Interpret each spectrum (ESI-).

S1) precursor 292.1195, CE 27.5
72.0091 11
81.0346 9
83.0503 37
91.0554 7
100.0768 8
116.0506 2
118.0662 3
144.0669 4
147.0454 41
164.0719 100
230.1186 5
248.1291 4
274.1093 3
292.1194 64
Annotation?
Likely formula C15H19NO5 ([M-H]-, ion C15H18NO5-). Estimated probability 1.00.
Annotated peaks: 72.0091: C2H2NO2- | 81.0346: C5H5O- | 83.0503: C5H7O- | 91.0554: C7H7- | 100.0768: C5H10NO- (loss of C10H8O4) | 147.0454: C9H7O2- (loss of C6H11NO3) | 164.0719: C9H10NO2- (loss of C6H8O3) | 230.1186: C14H16NO2- (loss of CH2O3) | 248.1291: C14H18NO3- (loss of CO2) | 292.1194: precursor
Structure candidates for C15H19NO5 [M-H]-, most likely first: 6-[(1-carboxy-2-phenylethyl)amino]-6-oxohexanoic acid, O=C(O)CCCCC(=O)NC(Cc1ccccc1)C(=O)O (in silico) (0.24) | not listed (0.76)

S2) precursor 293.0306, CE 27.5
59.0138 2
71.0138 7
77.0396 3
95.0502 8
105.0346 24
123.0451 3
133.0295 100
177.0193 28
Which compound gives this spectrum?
Likely formula C13H10O8 ([M-H]-, ion C13H9O8-). Estimated probability 0.97.
Annotated peaks: 71.0138: C3H3O2- | 105.0346: C7H5O- (loss of C6H4O7) | 133.0295: C8H5O2- (loss of C5H4O6) | 177.0193: C9H5O4- (loss of C4H4O4)

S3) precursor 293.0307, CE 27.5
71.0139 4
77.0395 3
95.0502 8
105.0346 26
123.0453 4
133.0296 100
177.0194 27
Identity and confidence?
Likely formula C13H10O8 ([M-H]-, ion C13H9O8-). Estimated probability 0.97.
Annotated peaks: 71.0139: C3H3O2- | 105.0346: C7H5O- (loss of C6H4O7) | 133.0296: C8H5O2- (loss of C5H4O6) | 177.0194: C9H5O4- (loss of C4H4O4)

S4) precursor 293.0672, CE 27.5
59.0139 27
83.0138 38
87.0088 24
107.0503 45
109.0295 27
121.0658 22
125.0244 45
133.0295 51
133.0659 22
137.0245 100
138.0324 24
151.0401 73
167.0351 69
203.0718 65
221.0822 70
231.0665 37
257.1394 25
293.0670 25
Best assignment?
Likely formula C14H14O7 ([M-H]-, ion C14H13O7-). Estimated probability 0.97.
Annotated peaks: 59.0139: C2H3O2- | 83.0138: C4H3O2- | 87.0088: C3H3O3- | 107.0503: C7H7O- (loss of C7H6O6) | 109.0295: C6H5O2- (loss of C8H8O5) | 121.0658: C8H9O- (loss of C6H4O6) | 125.0244: C6H5O3- (loss of C8H8O4) | 133.0295: C8H5O2- (loss of C6H8O5) | 133.0659: C9H9O- (loss of C5H4O6) | 137.0245: C7H5O3- (loss of C7H8O4) | 138.0324: C7H6O3-• | 151.0401: C8H7O3- (loss of C6H6O4) | 167.0351: C8H7O4- (loss of C6H6O3) | 203.0718: C12H11O3- (loss of C2H2O4) | 221.0822: C12H13O4- (loss of C2O3) | 231.0665: C13H11O4- (loss of CH2O3) | 293.0670: precursor

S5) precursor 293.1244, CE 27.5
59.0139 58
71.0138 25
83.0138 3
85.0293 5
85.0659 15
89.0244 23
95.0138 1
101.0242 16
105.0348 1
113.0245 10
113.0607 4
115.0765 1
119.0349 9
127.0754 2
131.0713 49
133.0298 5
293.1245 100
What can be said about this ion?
Ion formula C12H21O8-; adduct and structure open. Estimated probability 1.00.
Annotated peaks: 59.0139: C2H3O2- | 71.0138: C3H3O2- | 83.0138: C4H3O2- | 85.0293: C4H5O2- | 85.0659: C5H9O- | 89.0244: C3H5O3- | 101.0242: C4H5O3- (loss of C8H16O5) | 113.0245: C5H5O3- (loss of C7H16O5) | 113.0607: C6H9O2- (loss of C6H12O6) | 119.0349: C4H7O4- (loss of C8H14O4) | 131.0713: C6H11O3- (loss of C6H10O5) | 133.0298: C8H5O2- (loss of C4H16O6) | 293.1245: precursor

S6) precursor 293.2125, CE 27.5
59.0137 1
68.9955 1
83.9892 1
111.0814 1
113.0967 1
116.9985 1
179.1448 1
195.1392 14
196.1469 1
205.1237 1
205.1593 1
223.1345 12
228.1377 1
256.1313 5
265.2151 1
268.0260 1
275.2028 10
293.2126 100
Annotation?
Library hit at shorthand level: FA 18:3;O | C18H30O3 | [M-H]-.
Annotated peaks: 59.0137: C2H3O2- | 179.1448: C12H19O- (loss of C6H10O2) | 195.1392: C12H19O2- (loss of C6H10O) | 223.1345: C13H19O3- (loss of C5H10) | 293.2126: precursor

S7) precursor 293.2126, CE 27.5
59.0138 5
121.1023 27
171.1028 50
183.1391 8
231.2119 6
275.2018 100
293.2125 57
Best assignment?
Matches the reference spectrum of FA 18:3;O: C18H30O3, ion [M-H]-. The places of the oxygens and of any double bond are not determined.
Annotated peaks: 59.0138: C2H3O2- | 121.1023: C9H13- (loss of C9H16O3) | 171.1028: C9H15O3- (loss of C9H14) | 231.2119: C17H27- (loss of CH2O3) | 275.2018: C18H27O2- (loss of H2O) | 293.2125: precursor

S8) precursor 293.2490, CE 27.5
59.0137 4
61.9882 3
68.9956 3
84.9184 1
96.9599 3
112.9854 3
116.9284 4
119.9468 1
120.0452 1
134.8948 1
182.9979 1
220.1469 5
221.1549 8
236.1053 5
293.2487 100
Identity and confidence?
Unknown.

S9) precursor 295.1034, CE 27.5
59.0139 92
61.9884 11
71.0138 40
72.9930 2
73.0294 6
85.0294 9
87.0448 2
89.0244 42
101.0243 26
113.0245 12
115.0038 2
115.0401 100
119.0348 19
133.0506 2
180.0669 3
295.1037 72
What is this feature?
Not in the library, but it fragments like Trehalose (OCC1OC(OC2OC(CO)C(O)C(O)C2O)C(O)C(O)C1O) offset by -46.0055 = -CH2O2. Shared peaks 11, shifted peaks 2. That gives C11H20O9 ([M-H]-). The link is tentative.
Annotated peaks: 59.0139: C2H3O2- | 71.0138: C3H3O2- | 72.9930: C2HO3- | 73.0294: C3H5O2- | 85.0294: C4H5O2- | 89.0244: C3H5O3- | 101.0243: C4H5O3- (loss of C7H14O6) | 113.0245: C5H5O3- (loss of C6H14O6) | 115.0401: C5H7O3- (loss of C6H12O6) | 119.0348: C4H7O4- (loss of C7H12O5) | 133.0506: C5H9O4- (loss of C6H10O5) | 295.1037: precursor

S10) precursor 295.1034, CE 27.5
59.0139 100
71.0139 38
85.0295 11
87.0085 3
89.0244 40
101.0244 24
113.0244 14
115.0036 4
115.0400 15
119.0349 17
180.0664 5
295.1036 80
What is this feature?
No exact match. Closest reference: Trehalose, OCC1OC(OC2OC(CO)C(O)C(O)C2O)C(O)C(O)C1O ([M-H]- 341.1089), shifted by -46.0055 (-CH2O2). (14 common, 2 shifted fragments) That gives C11H20O9 ([M-H]-).
Annotated peaks: 59.0139: C2H3O2- | 71.0139: C3H3O2- | 85.0295: C4H5O2- | 87.0085: C3H3O3- | 89.0244: C3H5O3- | 101.0244: C4H5O3- (loss of C7H14O6) | 113.0244: C5H5O3- (loss of C6H14O6) | 115.0400: C5H7O3- (loss of C6H12O6) | 119.0349: C4H7O4- (loss of C7H12O5) | 295.1036: precursor

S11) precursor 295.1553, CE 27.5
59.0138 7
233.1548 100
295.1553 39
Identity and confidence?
Likely formula C16H24O5 ([M-H]-, ion C16H23O5-). Estimated probability 0.91.
Annotated peaks: 59.0138: C2H3O2- | 233.1548: C15H21O2- (loss of CH2O3) | 295.1553: precursor
Structure candidates for C16H24O5 [M-H]-, most likely first: C=C1C(O)CC2C(C)(C(=O)O)CCCC2(C)C1CC(=O)O (0.13) | not listed (0.87)

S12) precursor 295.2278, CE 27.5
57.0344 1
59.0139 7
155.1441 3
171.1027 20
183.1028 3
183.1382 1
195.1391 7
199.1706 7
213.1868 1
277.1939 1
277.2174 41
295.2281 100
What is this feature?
C18H32O3, [M-H]-: FA 18:2;O or an isomer (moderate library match).
Annotated peaks: 59.0139: C2H3O2- | 171.1027: C9H15O3- (loss of C9H16) | 277.2174: C18H29O2- (loss of H2O) | 295.2281: precursor

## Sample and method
Species named by the depositors: Manihot esculenta
Acquired on: Q Exactive
Study: Reference metabolome of Manihot esculenta, several tissues, redundant spectra removed
